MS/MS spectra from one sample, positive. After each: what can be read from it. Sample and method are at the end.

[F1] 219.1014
129.0699 52 C10H9+ loss of C3H6O3
131.0855 48 C10H11+ loss of C3H4O3
141.0697 47 C11H9+ loss of C2H6O3
157.0647 25 C11H9O+ loss of C2H6O2
158.0726 29 C11H10O+•
159.0804 29 C11H11O+ loss of C2H4O2
174.0674 92 C11H10O2+•
189.0908 100 C12H13O2+ loss of CH2O
201.0908 47 C13H13O2+ loss of H2O
219.1013 91 C13H15O3+ (precursor)
Identity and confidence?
Composition C13H15O3+; not identified further. Estimated probability 1.00. Collision energy 27.5.

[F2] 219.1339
57.0707 37 C4H9+
74.0244 32 C2H4NO2+
74.0971 100 C4H12N+
82.0294 31 C4H4NO+
146.0448 27 C5H8NO4+ loss of C4H11N
155.1178 95 C8H15N2O+ loss of CH2O2 + H2O
184.0968 82 C9H14NO3+ loss of H2O + NH3
201.1234 19 C9H17N2O3+ loss of H2O
202.1073 64 C9H16NO4+ loss of NH3
219.1337 22 C9H19N2O4+ (precursor)
Annotation?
Ion C9H19N2O4+, likely [M+H]+ of C9H18N2O4; structure open. Class: Carboxylic acids and derivatives. Estimated probability 0.99. Collision energy 27.5.

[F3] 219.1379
81.0705 21 C6H9+
91.0547 28 C7H7+
105.0702 32 C8H9+
117.0701 39 C9H9+
131.0855 46 C10H11+ loss of C4H8O2
159.1168 100 C12H15+ loss of C2H4O2
173.1324 30 C13H17+ loss of CH2O2
191.1428 24 C13H19O+ loss of CO
201.1271 27 C14H17O+ loss of H2O
219.1378 87 C14H19O2+ (precursor)
What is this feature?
Composition C14H19O2+; not identified further. Estimated probability 1.00. Collision energy 27.5.

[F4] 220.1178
70.0294 9 C3H4NO+
72.0451 17 C3H6NO+
85.0653 10 C5H9O+
90.0554 100 C3H8NO2+
98.0240 18 C4H4NO2+
116.0345 15 C4H6NO3+ (piece *C(=O)NCCC(=O)O)
124.0758 18 C7H10NO+ loss of C2H8O4
184.0966 19 C9H14NO3+ loss of 2 H2O
202.1071 29 C9H16NO4+ loss of H2O
220.1177 30 C9H18NO5+ (precursor)
What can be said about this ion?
Putatively pantothenic acid (C9H17NO5, [M+H]+): C(O)(C(=O)NCCC(=O)O)C(C)(C)CO. Belongs to Organic oxygen compounds > Organooxygen compounds. Collision energy 27.5.

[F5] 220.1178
57.0707 10 C4H9+
72.0451 18 C3H6NO+
85.0653 11 C5H9O+
90.0554 100 C3H8NO2+
98.0240 16 C4H4NO2+
116.0344 17 C4H6NO3+ (piece *C(=O)NCCC(=O)O)
124.0758 20 C7H10NO+ loss of C2H8O4
184.0967 22 C9H14NO3+ loss of 2 H2O
202.1072 29 C9H16NO4+ loss of H2O
220.1175 29 C9H18NO5+ (precursor)
Annotation?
[M+H]+, C9H17NO5, CC(C)(CO)C(O)C(=O)NCCC(=O)O, pantothenic acid [level 2]. (Organooxygen compounds). Collision energy 27.5.

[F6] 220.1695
118.0653 9 C8H8N+
132.0806 2 C9H10N+ loss of C5H12O
133.0886 1
146.0963 3 C10H12N+ loss of C4H10O
162.0912 5 C10H12NO+ loss of C4H10
176.1074 4 C11H14NO+ loss of C3H8
176.1432 24 C12H18N+ loss of C2H4O
177.1143 1
190.1223 3 C12H16NO+ loss of C2H6
220.1694 100 C14H22NO+ (precursor)
What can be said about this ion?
Ion C14H22NO+, likely [M+H]+ of C14H21NO; structure open. Estimated probability 0.98. Collision energy 27.5.
Structure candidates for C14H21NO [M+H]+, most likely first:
4-(4-butylphenyl)morpholine, CCCCc1ccc(N2CCOCC2)cc1, p=0.14
4-[4-(2-methylpropyl)phenyl]morpholine, CC(C)Cc1ccc(N2CCOCC2)cc1, p=0.05
4-[3-(2-methylpropyl)phenyl]morpholine, CC(C)Cc1cccc(N2CCOCC2)c1, p=0.04
not listed, p=0.77

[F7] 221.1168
117.0700 5 C9H9+
162.0674 7
175.0749 3
177.0908 100 C11H13O2+ loss of C2H4O
178.0943 2
What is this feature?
Composition C13H17O3+; not identified further. Estimated probability 1.00. Collision energy 27.5.

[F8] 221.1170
91.0546 2 C7H7+
115.0544 3 C9H7+
117.0700 8 C9H9+
128.0620 3
161.0598 3 C10H9O2+ loss of C3H8O
162.0674 7
175.0753 20 C11H11O2+ loss of C2H6O
177.0909 100 C11H13O2+ loss of C2H4O
203.1065 6 C13H15O2+ loss of H2O
221.1171 5 C13H17O3+ (precursor)
What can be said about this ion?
Level 3: related to the [M+H-H2O]+ ion of 6-Gingerol, CCCCCC(O)CC(=O)CCc1ccc(O)c(OC)c1, with -C4H8 (-56.0626 Da). Ion formula C13H17O3+. Treat the relationship as a lead only. Collision energy 27.5.

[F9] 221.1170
117.0700 5 C9H9+
162.0675 5
175.0753 2
177.0909 100 C11H13O2+ loss of C2H4O
178.0945 2
Identity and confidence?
Composition C13H17O3+; not identified further. Estimated probability 1.00. Collision energy 27.5.

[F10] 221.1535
79.0548 37 C6H7+
81.0705 56 C6H9+
91.0547 50 C7H7+
93.0704 45 C7H9+
105.0702 85 C8H9+
107.0858 37 C8H11+
119.0857 88 C9H11+
133.1011 40 C10H13+ loss of C4H8O2
161.1324 100 C12H17+ loss of C2H4O2
221.1536 52 C14H21O2+ (precursor)
Identity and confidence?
Composition C14H21O2+; not identified further. Estimated probability 1.00. Collision energy 27.5.

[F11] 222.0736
106.0268 5 C4H5NNaO+
119.0189 2
124.0370 23 C4H7NNaO2+ loss of C5H6O2
139.0363 4 C5H8NaO3+ loss of C4H5NO
156.9746 12
174.9851 12
198.9855 5
204.0634 9 C9H11NNaO3+ loss of H2O
216.9958 8
222.0736 100 C9H13NNaO4+ (precursor)
What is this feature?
Ion C9H13NNaO4+, likely [M+Na]+ of C9H13NO4; structure open. Estimated probability 0.96. Collision energy 27.5.

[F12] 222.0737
56.9656 2
81.0339 2
121.0260 5 C5H6NaO2+
124.0370 73 C4H7NNaO2+ loss of C5H6O2
156.9746 20
174.9854 17
198.9856 6
204.0643 2
216.9953 10
222.0736 100 C9H13NNaO4+ (precursor)
What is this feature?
Ion C9H13NNaO4+, likely [M+Na]+ of C9H13NO4; structure open. Estimated probability 0.98. Collision energy 27.5.

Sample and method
Study organism: Stachyurus yunnanensis
Mass spectrometer: Q Exactive
Study: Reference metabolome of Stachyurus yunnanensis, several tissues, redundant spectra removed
